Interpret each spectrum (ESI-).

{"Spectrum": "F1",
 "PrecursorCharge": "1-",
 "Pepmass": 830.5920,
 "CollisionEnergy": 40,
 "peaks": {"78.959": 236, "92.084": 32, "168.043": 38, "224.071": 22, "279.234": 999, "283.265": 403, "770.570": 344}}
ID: phosphatidylcholine; PC 18:0_18:2; C44H84NO8P; [M+HCOO]-. Eluted at 13.5 min.
Peaks:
  78.959: O3P-
  279.234: C18H31O2-
  283.265: C18H35O2-
  770.570: C43H81NO8P-

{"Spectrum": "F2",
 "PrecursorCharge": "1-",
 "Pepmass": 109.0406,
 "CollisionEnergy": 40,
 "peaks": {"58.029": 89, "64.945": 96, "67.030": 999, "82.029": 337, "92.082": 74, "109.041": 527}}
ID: C5H5N2O-; most likely C5H6N2O as [M-H]-. No structure assigned. Eluted at 13.6 min.
Candidates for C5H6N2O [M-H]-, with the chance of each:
  N-[(Z)-2-cyanoethenyl]acetamide, CC(=O)NC=CC#N: 0.43
  N-(1-cyanoethenyl)acetamide, C=C(C#N)NC(C)=O: 0.08
  none of these: 0.49
Peaks:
  67.030: C3H3N2-
  82.029: C4H4NO-
  109.041: C5H5N2O- (precursor)

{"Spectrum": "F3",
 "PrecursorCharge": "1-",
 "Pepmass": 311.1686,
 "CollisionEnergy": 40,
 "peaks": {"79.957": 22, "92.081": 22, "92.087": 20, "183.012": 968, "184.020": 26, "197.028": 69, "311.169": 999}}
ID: C17H27O3S-; most likely C17H28O3S as [M-H]-. No structure assigned. Eluted at 13.6 min.
Candidates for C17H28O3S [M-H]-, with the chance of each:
  4-undecan-3-ylbenzenesulfonic acid, CCCCCCCCC(CC)c1ccc(S(=O)(=O)O)cc1: 0.13
  4-undecan-6-ylbenzenesulfonic acid, CCCCCC(CCCCC)c1ccc(S(=O)(=O)O)cc1: 0.11
  C11-LAS, CCCCCCC(CCCC)c1ccc(S(=O)(=O)O)cc1: 0.07
  4-undecan-2-ylbenzenesulfonic acid, CCCCCCCCCC(C)c1ccc(S(=O)(=O)O)cc1: 0.07
  none of these: 0.62
Peaks:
  183.012: C8H7O3S-
  197.028: C9H9O3S-
  311.169: C17H27O3S- (precursor)

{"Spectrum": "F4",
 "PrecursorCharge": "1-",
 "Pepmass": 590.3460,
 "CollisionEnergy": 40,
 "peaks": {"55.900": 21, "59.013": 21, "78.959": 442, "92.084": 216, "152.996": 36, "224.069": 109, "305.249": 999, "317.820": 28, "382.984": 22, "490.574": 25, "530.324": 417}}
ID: [M+HCOO]- of LPC 20:3, C28H52NO7P (rule-based lipid annotation). Eluted at 13.5 min.
Peaks:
  78.959: O3P-
  224.069: C7H15NO5P-
  305.249: C20H33O2-
  530.324: C27H49NO7P-

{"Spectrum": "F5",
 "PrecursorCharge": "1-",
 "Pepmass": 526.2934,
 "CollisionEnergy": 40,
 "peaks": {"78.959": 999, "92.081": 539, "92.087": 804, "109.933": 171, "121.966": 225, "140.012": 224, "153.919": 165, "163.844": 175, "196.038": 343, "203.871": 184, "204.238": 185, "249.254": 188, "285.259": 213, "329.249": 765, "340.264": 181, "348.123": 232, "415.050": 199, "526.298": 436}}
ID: lysophosphatidylethanolamine; LPE 22:5; C27H46NO7P; [M-H]-. Eluted at 13.5 min.
Peaks:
  78.959: O3P-
  140.012: C2H7NO4P-
  196.038: C5H11NO5P-
  285.259: C21H33-
  329.249: C22H33O2-
  340.264: C23H34NO-
  348.123: C14H23NO7P-
  526.298: C27H45NO7P- (precursor)

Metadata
Species: Canis lupus familiaris
Mass spectrometer: Thermo Q Exactive Orbitrap
Sample: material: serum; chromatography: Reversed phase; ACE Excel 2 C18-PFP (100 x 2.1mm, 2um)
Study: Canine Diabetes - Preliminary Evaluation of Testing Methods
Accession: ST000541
